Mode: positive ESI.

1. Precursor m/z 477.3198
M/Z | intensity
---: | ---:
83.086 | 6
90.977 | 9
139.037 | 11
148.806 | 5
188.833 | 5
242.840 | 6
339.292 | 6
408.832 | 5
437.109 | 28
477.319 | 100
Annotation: Unassigned. RT 8.4 min.

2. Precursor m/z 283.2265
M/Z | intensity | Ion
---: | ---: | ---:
55.055 | 25 | C4H7+
57.034 | 24 | C3H5O+
57.070 | 15 | C4H9+
67.055 | 23 | C5H7+
69.070 | 54 | C5H9+
79.055 | 11 | C6H7+
81.070 | 27 | C6H9+
83.086 | 41 | C6H11+
93.070 | 20 | C7H9+
95.086 | 32 | C7H11+
97.065 | 11 | C6H9O+
97.101 | 28 | C7H13+
107.086 | 17 | C8H11+
109.101 | 31 | C8H13+
121.101 | 31 | C9H13+
135.117 | 29 | C10H15+
191.180 | 11 | C14H23+ loss of C3H8O3
283.227 | 100 | C17H31O3+ (precursor)
Annotation: The ion is C17H31O3+. Confidence 1.00. RT 6.3 min.

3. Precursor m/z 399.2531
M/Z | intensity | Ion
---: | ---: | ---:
55.018 | 33 | C3H3O+
57.034 | 35 | C3H5O+
67.055 | 52 | C5H7+
79.055 | 66 | C6H7+
81.070 | 61 | C6H9+
85.029 | 74 | C4H5O2+
91.054 | 61 | C7H7+
93.070 | 32 | C7H9+
95.086 | 38 | C7H11+
101.024 | 39 | C4H5O3+
109.065 | 42 | C7H9O+
111.044 | 100 | C6H7O2+
117.070 | 40 | C9H9+
119.086 | 31 | C9H11+
129.055 | 34 | C6H9O3+
131.086 | 30 | C10H11+
137.060 | 42 | C8H9O2+
399.255 | 38 | C25H35O4+ (precursor)
Annotation: Precursor ion composition C25H35O4+; no structure assigned. RT 6.6 min.

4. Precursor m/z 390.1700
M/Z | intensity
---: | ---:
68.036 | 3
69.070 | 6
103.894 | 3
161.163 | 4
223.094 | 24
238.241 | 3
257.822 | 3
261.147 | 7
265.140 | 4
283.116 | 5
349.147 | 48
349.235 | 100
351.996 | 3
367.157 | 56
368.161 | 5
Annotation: No confident match or formula. RT 6.6 min.

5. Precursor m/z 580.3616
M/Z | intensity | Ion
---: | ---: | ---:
57.070 | 9 | C4H9+
67.055 | 6 | C5H7+
69.071 | 5 | C5H9+
71.049 | 56 | C4H7O+
71.086 | 12 | C5H11+
81.070 | 9 | C6H9+
83.086 | 8 | C6H11+
85.102 | 5 | C6H13+
95.086 | 18 | C7H11+
99.044 | 31 | C5H7O2+
123.117 | 6 | C9H15+
183.863 | 6 | 
283.962 | 11 | 
304.906 | 4 | 
439.342 | 100 | C26H47O5+
440.344 | 6 | 
462.790 | 5 | 
Annotation: The ion is C28H55NO9P+. Confidence 1.00. RT 7.2 min.

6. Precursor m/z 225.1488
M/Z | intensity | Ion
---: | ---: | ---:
55.055 | 28 | C4H7+
69.070 | 27 | C5H9+
81.034 | 100 | C5H5O+
81.070 | 36 | C6H9+
83.049 | 24 | C5H7O+
83.086 | 65 | C6H11+
91.054 | 27 | C7H7+
93.070 | 25 | C7H9+
95.049 | 47 | C6H7O+
95.086 | 38 | C7H11+
109.101 | 34 | C8H13+
111.081 | 25 | C7H11O+
119.086 | 25 | C9H11+
133.102 | 32 | C10H13+ loss of C3H8O3
175.112 | 28 | C12H15O+ loss of CH6O2
175.148 | 69 | 
193.123 | 62 | C12H17O2+ loss of CH4O
193.159 | 26 | 
Annotation: The ion is C13H21O3+. Confidence 1.00. RT 6.7 min.

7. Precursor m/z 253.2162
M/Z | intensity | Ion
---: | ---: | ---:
55.055 | 13 | C4H7+
57.070 | 100 | C4H9+
67.055 | 29 | C5H7+
69.070 | 24 | C5H9+
81.070 | 47 | C6H9+
83.086 | 15 | C6H11+
93.070 | 13 | C7H9+
95.086 | 61 | C7H11+
97.102 | 13 | C7H13+
109.101 | 49 | C8H13+
111.117 | 7 | 
123.117 | 15 | C9H15+
127.112 | 45 | 
147.117 | 6 | 
207.212 | 6 | 
217.196 | 16 | C16H25+ loss of 2 H2O
235.207 | 6 | 
253.218 | 17 | C16H29O2+ (precursor)
Annotation: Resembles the [M+H-2H2O]+ spectrum of 9,10-Dihydroxystearic acid (CCCCCCCCC(O)C(O)CCCCCCCC(=O)O, m/z 281.2475); the precursor differs by -C2H4. 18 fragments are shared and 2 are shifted. Ion formula C16H29O2+. Treat the relationship as a lead only. RT 6.5 min.

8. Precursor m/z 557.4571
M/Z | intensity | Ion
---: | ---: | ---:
67.055 | 27 | C5H7+
69.070 | 8 | C5H9+
81.070 | 27 | C6H9+
93.070 | 10 | C7H9+
95.086 | 41 | C7H11+
97.101 | 9 | C7H13+
105.070 | 8 | C8H9+
109.102 | 14 | C8H13+
119.086 | 27 | C9H11+
131.086 | 11 | C10H11+
133.101 | 10 | C10H13+
145.102 | 9 | C11H13+
161.133 | 11 | C12H17+
175.149 | 7 | C13H19+
267.156 | 6 | 
331.265 | 6 | C22H35O2+
539.448 | 6 | C36H59O3+ loss of H2O
557.458 | 100 | C36H61O4+ (precursor)
Annotation: The ion is C36H61O4+. Class: Fatty Acyls. Confidence 1.00. RT 6.3 min.

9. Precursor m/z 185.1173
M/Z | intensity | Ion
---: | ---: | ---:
55.018 | 6 | C3H3O+
55.055 | 68 | C4H7+
67.055 | 16 | C5H7+
69.034 | 8 | C4H5O+
69.070 | 13 | C5H9+
79.054 | 22 | C6H7+
81.070 | 16 | C6H9+
83.086 | 45 | C6H11+
84.960 | 4 | 
93.070 | 10 | C7H9+ loss of C3H8O3
97.101 | 100 | C7H13+ loss of C3H4O3
98.105 | 4 | 
107.086 | 30 | C8H11+ loss of C2H6O3
117.070 | 5 | C9H9+ loss of CH8O3
120.965 | 7 | 
125.096 | 44 | C8H13O+ loss of C2H4O2
135.081 | 6 | C9H11O+ loss of CH6O2
143.086 | 7 | 
Annotation: The ion is C10H17O3+. Confidence 1.00. RT 6.5 min.

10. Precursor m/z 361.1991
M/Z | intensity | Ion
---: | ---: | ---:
67.055 | 3 | C5H7+
69.070 | 2 | C5H9+
81.070 | 2 | C6H9+
93.070 | 2 | C7H9+
95.086 | 6 | C7H11+
119.085 | 2 | C9H11+
121.101 | 3 | C9H13+
149.097 | 2 | C10H13O+
237.110 | 2 | C11H18NaO4+
253.105 | 9 | C11H18NaO5+
261.147 | 2 | C14H22NaO3+
275.126 | 11 | C14H20NaO4+ loss of C5H10O
275.156 | 2 | 
315.156 | 3 | 
317.755 | 2 | 
343.189 | 38 | C19H28NaO4+ loss of H2O
344.192 | 3 | 
361.199 | 100 | C19H30NaO5+ (precursor)
Annotation: C19H30NaO5+; most likely C19H30O5 as [M+Na]+. No structure assigned. Confidence 0.94. RT 6.1 min.

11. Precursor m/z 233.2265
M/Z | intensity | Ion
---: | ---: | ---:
57.070 | 3 | 
67.055 | 37 | C5H7+
69.070 | 4 | 
79.055 | 18 | C6H7+
81.070 | 50 | C6H9+
83.086 | 8 | C6H11+
93.070 | 35 | C7H9+
95.086 | 47 | C7H11+
107.086 | 23 | C8H11+
109.101 | 19 | C8H13+
121.101 | 100 | C9H13+
135.117 | 82 | C10H15+ loss of C7H14
137.133 | 10 | C10H17+ loss of C7H12
149.133 | 29 | C11H17+ loss of C6H12
151.148 | 13 | C11H19+ loss of C6H10
165.164 | 3 | 
233.227 | 86 | C17H29+ (precursor)
Annotation: The ion is C17H29+. Confidence 1.00. RT 8.1 min.

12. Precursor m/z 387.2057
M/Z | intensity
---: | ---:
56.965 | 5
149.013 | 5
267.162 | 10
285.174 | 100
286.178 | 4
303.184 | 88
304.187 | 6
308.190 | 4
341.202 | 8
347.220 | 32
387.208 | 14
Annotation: No confident match or formula. RT 6.8 min.

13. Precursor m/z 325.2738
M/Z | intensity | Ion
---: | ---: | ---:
55.055 | 29 | C4H7+
57.034 | 27 | C3H5O+
57.071 | 20 | C4H9+
67.055 | 31 | C5H7+
69.070 | 61 | C5H9+
79.055 | 14 | C6H7+
81.070 | 40 | C6H9+
83.086 | 50 | C6H11+
93.070 | 16 | C7H9+
95.086 | 46 | C7H11+
97.101 | 30 | C7H13+
107.086 | 18 | C8H11+
109.101 | 29 | C8H13+
111.117 | 13 | C8H15+
121.102 | 25 | C9H13+
135.117 | 27 | C10H15+
293.211 | 23 | 
325.274 | 100 | C20H37O3+ (precursor)
Annotation: C20H37O3+; most likely C20H38O4 as [M+H-H2O]+. No structure assigned. Confidence 0.91. RT 7.4 min.

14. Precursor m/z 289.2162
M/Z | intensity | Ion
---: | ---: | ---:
67.055 | 11 | C5H7+
81.070 | 11 | C6H9+
91.055 | 17 | C7H7+
95.086 | 17 | C7H11+
105.070 | 24 | C8H9+
119.086 | 28 | C9H11+
131.086 | 10 | C10H11+
133.101 | 23 | C10H13+
145.102 | 22 | C11H13+
147.117 | 23 | C11H15+
159.117 | 26 | C12H15+
161.133 | 20 | C12H17+
173.133 | 13 | C13H17+
187.112 | 10 | C13H15O+
215.181 | 18 | 
239.180 | 15 | C18H23+ loss of CH6O2
257.191 | 22 | C18H25O+ loss of CH4O
289.216 | 100 | C19H29O2+ (precursor)
Annotation: The ion is C19H29O2+. Confidence 1.00. RT 7.1 min.

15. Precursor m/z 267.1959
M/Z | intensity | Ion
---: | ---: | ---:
57.034 | 46 | C3H5O+
67.055 | 32 | C5H7+
79.055 | 27 | C6H7+
81.070 | 57 | C6H9+
91.055 | 36 | C7H7+
93.070 | 56 | C7H9+
95.086 | 57 | C7H11+
107.086 | 60 | C8H11+
109.065 | 92 | C7H9O+
109.101 | 22 | C8H13+
119.086 | 48 | C9H11+
121.101 | 43 | C9H13+
125.060 | 20 | C7H9O2+
133.101 | 28 | C10H13+
163.112 | 20 | C11H15O+
179.143 | 86 | C12H19O+ loss of C4H8O2
199.149 | 29 | C15H19+ loss of CH8O3
235.170 | 100 | C15H23O2+ loss of CH4O
Annotation: The ion is C16H27O3+. Confidence 0.99. RT 6.4 min.

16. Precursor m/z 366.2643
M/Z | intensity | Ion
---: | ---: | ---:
71.086 | 20 | C5H11+
81.070 | 14 | C6H9+
97.101 | 19 | C7H13+
107.086 | 16 | C8H11+
125.096 | 29 | C8H13O+
140.144 | 23 | C9H18N+
151.112 | 19 | C10H15O+
154.123 | 18 | C9H16NO+
177.128 | 13 | C12H17O+
235.131 | 16 | 
274.218 | 15 | C18H28NO+ loss of C3H8O3
275.200 | 20 | 
277.140 | 14 | 
292.228 | 24 | C18H30NO2+ loss of C3H6O2
306.243 | 50 | C19H32NO2+ loss of C2H4O2
307.226 | 56 | C19H31O3+ loss of C2H5NO
324.254 | 33 | C19H34NO3+ loss of C2H2O
366.265 | 100 | C21H36NO4+ (precursor)
Annotation: The ion is C21H36NO4+. Confidence 0.99. RT 6.8 min.

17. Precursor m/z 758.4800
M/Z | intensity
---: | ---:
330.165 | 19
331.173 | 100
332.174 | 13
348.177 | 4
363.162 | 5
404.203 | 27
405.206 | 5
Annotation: Not annotated. RT 7.3 min.

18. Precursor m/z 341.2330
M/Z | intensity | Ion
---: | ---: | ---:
55.018 | 33 | C3H3O+
57.071 | 11 | C4H9+
67.055 | 13 | C5H7+
71.086 | 12 | C5H11+
81.070 | 26 | C6H9+
83.086 | 20 | C6H11+
93.070 | 26 | C7H9+
95.086 | 20 | C7H11+
111.045 | 22 | C6H7O2+
111.081 | 100 | C7H11O+
119.086 | 13 | C9H11+
137.097 | 29 | C9H13O+
153.091 | 33 | C9H13O2+
165.092 | 11 | C10H13O2+
245.048 | 12 | 
267.069 | 28 | 
273.185 | 12 | C18H25O2+ loss of CH8O3
291.196 | 94 | C18H27O3+ loss of CH6O2
Annotation: The ion is C19H33O5+. Confidence 0.99. RT 6.0 min.

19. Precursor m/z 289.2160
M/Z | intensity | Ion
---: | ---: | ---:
55.055 | 13 | C4H7+
67.055 | 12 | C5H7+
69.070 | 13 | C5H9+
81.070 | 16 | C6H9+
91.054 | 19 | C7H7+
93.070 | 11 | C7H9+
95.086 | 15 | C7H11+
105.070 | 33 | C8H9+
107.086 | 15 | C8H11+
119.086 | 40 | C9H11+
131.086 | 13 | C10H11+
133.102 | 33 | C10H13+
145.101 | 18 | C11H13+
147.117 | 32 | C11H15+
159.117 | 26 | C12H15+
161.133 | 26 | C12H17+
257.190 | 14 | C18H25O+ loss of CH4O
289.217 | 100 | C19H29O2+ (precursor)
Annotation: The ion is C19H29O2+. Confidence 1.00. RT 6.1 min.

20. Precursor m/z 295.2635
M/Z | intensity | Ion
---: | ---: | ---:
67.055 | 59 | C5H7+
69.070 | 49 | C5H9+
81.070 | 100 | C6H9+
82.074 | 29 | 
83.086 | 41 | C6H11+
93.070 | 27 | C7H9+
95.086 | 84 | C7H11+
96.089 | 27 | 
97.101 | 30 | C7H13+
109.101 | 54 | C8H13+
119.086 | 23 | C9H11+
121.101 | 27 | C9H13+
123.117 | 29 | C9H15+
133.101 | 31 | C10H13+
135.117 | 25 | C10H15+
161.133 | 25 | C12H17+
245.227 | 54 | C18H29+ loss of CH6O2
263.237 | 44 | C18H31O+ loss of CH4O
Annotation: The ion is C19H35O2+. Confidence 1.00. RT 7.5 min.

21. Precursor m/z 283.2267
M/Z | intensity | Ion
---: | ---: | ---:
57.070 | 22 | C4H9+
67.055 | 19 | C5H7+
81.070 | 24 | C6H9+
85.101 | 83 | C6H13+
93.070 | 15 | C7H9+
95.086 | 31 | C7H11+
97.101 | 11 | C7H13+
109.101 | 16 | C8H13+
113.096 | 100 | C7H13O+
121.101 | 42 | C9H13+
123.081 | 11 | C8H11O+
125.096 | 25 | C8H13O+
135.117 | 13 | C10H15+
141.128 | 24 | C9H17O+
155.107 | 79 | C9H15O2+
223.206 | 15 | C15H27O+ loss of C2H4O2
233.190 | 15 | C16H25O+ loss of CH6O2
251.201 | 45 | C16H27O2+ loss of CH4O
Annotation: The ion is C17H31O3+. Confidence 1.00. RT 7.1 min.

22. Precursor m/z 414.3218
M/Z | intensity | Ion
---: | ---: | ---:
60.045 | 16 | C2H6NO+
67.055 | 9 | C5H7+
69.070 | 7 | C5H9+
81.070 | 15 | C6H9+
83.086 | 6 | C6H11+
95.086 | 16 | C7H11+
97.101 | 7 | C7H13+
109.101 | 10 | C8H13+
123.117 | 6 | C9H15+
142.159 | 9 | C9H20N+
245.227 | 9 | 
263.237 | 13 | C18H31O+
280.264 | 13 | C18H34NO+
322.274 | 6 | C20H36NO2+ loss of C3H8O3
337.274 | 6 | C21H37O3+ loss of C2H7NO2
372.312 | 7 | C21H42NO4+ loss of C2H2O
396.311 | 5 | C23H42NO4+ loss of H2O
414.322 | 100 | C23H44NO5+ (precursor)
Annotation: The ion is C23H44NO5+. Confidence 0.99. RT 6.7 min.

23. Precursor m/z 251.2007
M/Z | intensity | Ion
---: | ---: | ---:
55.018 | 39 | C3H3O+
55.055 | 31 | C4H7+
57.070 | 30 | C4H9+
67.055 | 57 | C5H7+
79.055 | 30 | C6H7+
81.070 | 80 | C6H9+
85.101 | 77 | C6H13+
93.070 | 53 | C7H9+
95.086 | 75 | C7H11+
97.101 | 32 | C7H13+
107.086 | 37 | C8H11+
109.101 | 57 | C8H13+
113.096 | 86 | C7H13O+
121.101 | 59 | C9H13+
125.096 | 100 | C8H13O+
135.117 | 36 | C10H15+
233.191 | 33 | C16H25O+ loss of H2O
251.201 | 85 | C16H27O2+ (precursor)
Annotation: The ion is C16H27O2+. Confidence 1.00. Possibly an in-source product of scan 21. RT 7.1 min.

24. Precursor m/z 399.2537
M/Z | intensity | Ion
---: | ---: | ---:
57.034 | 52 | C3H5O+
67.055 | 26 | C5H7+
79.055 | 36 | C6H7+
81.070 | 21 | C6H9+
85.029 | 100 | C4H5O2+
85.065 | 23 | C5H9O+
91.054 | 50 | C7H7+
93.070 | 37 | C7H9+
105.070 | 32 | C8H9+
107.086 | 19 | C8H11+
109.065 | 16 | C7H9O+
117.070 | 41 | C9H9+
119.086 | 23 | C9H11+
129.070 | 28 | C10H9+
131.086 | 37 | C10H11+
141.070 | 18 | C11H9+
143.086 | 26 | C11H11+
145.102 | 17 | C11H13+
Annotation: Best ion formula, uncertain: C25H35O4+. Confidence 0.90. RT 6.0 min.

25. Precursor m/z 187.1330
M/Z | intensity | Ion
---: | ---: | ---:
55.055 | 5 | C4H7+
59.050 | 5 | C3H7O+
67.055 | 60 | C5H7+
81.070 | 8 | C6H9+
83.086 | 7 | C6H11+
85.065 | 4 | C5H9O+
90.948 | 3 | 
91.054 | 5 | C7H7+ loss of C3H12O3
95.086 | 7 | C7H11+ loss of C3H8O3
109.101 | 100 | C8H13+ loss of C2H6O3
110.105 | 4 | 
111.081 | 4 | C7H11O+ loss of C3H8O2
113.964 | 3 | 
119.086 | 6 | C9H11+ loss of CH8O3
137.097 | 6 | C9H13O+ loss of CH6O2
155.107 | 7 | C9H15O2+ loss of CH4O
164.985 | 11 | 
173.117 | 16 | C9H17O3+ loss of CH2
Annotation: C10H19O3+; most likely C10H18O3 as [M+H]+. No structure assigned. Confidence 0.98. RT 6.6 min.
Chance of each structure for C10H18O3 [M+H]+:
- 33% Methyl 9-oxononanoate, COC(=O)CCCCCCCC=O
- 67% other

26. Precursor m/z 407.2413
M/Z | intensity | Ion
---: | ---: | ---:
269.136 | 10 | C12H22NaO5+
351.185 | 3 | 
365.142 | 3 | 
389.231 | 43 | C21H34NaO5+ loss of H2O
390.233 | 5 | 
407.242 | 100 | C21H36NaO6+ (precursor)
Annotation: C21H36NaO6+; most likely C21H36O6 as [M+Na]+. No structure assigned. Confidence 0.95. RT 6.1 min.

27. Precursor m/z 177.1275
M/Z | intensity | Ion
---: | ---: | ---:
67.055 | 6 | C5H7+
79.055 | 8 | C6H7+ loss of C6H10O
81.070 | 15 | C6H9+ loss of C6H8O
91.054 | 10 | C7H7+ loss of C5H10O
93.070 | 23 | C7H9+ loss of C5H8O
95.086 | 4 | C7H11+ loss of C5H6O
105.070 | 6 | C8H9+ loss of C4H8O
107.086 | 8 | C8H11+ loss of C4H6O
117.070 | 9 | C9H9+ loss of C3H8O
121.101 | 6 | C9H13+ loss of C3H4O
131.086 | 10 | C10H11+ loss of C2H6O
133.101 | 19 | C10H13+ loss of C2H4O
135.081 | 4 | C9H11O+ loss of C3H6
135.117 | 7 | C10H15+ loss of C2H2O
149.133 | 14 | C11H17+ loss of CO
153.937 | 5 | 
159.117 | 30 | C12H15+ loss of H2O
177.128 | 100 | C12H17O+ (precursor)
Annotation: The ion is C12H17O+. Confidence 1.00. RT 6.6 min.

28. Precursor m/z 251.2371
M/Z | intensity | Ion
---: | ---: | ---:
55.018 | 23 | 
55.055 | 20 | C4H7+
57.034 | 14 | C3H5O+
57.070 | 22 | C4H9+
67.055 | 29 | C5H7+
69.070 | 64 | C5H9+
81.070 | 44 | C6H9+
83.086 | 44 | C6H11+
93.070 | 20 | C7H9+
95.086 | 59 | C7H11+
97.101 | 22 | C7H13+
107.085 | 17 | C8H11+
109.101 | 29 | C8H13+
121.101 | 23 | C9H13+
135.117 | 28 | C10H15+
153.128 | 72 | C10H17O+ loss of C7H14
169.159 | 32 | 
251.237 | 100 | C17H31O+ (precursor)
Annotation: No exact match. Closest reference: FA 18:1 ([M+H-H2O]+ 265.2526), shifted by -14.0157 (-CH2). (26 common, 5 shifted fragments) That gives C17H31O+. The scaffold is a hypothesis. RT 7.8 min.

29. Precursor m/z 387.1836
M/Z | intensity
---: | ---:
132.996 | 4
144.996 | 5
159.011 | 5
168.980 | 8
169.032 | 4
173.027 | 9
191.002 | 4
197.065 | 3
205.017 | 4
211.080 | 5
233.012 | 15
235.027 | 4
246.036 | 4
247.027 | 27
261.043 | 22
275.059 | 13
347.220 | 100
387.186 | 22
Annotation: No confident match or formula. RT 7.1 min.

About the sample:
Organism or sample type: Mus musculus
MS platform: Q Exactive
Method: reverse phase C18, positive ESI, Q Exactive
Extract: methanol-water (1:1)
Title: ABX 3D Mouse Plates 1-16
Keywords: 3DMouse
MassIVE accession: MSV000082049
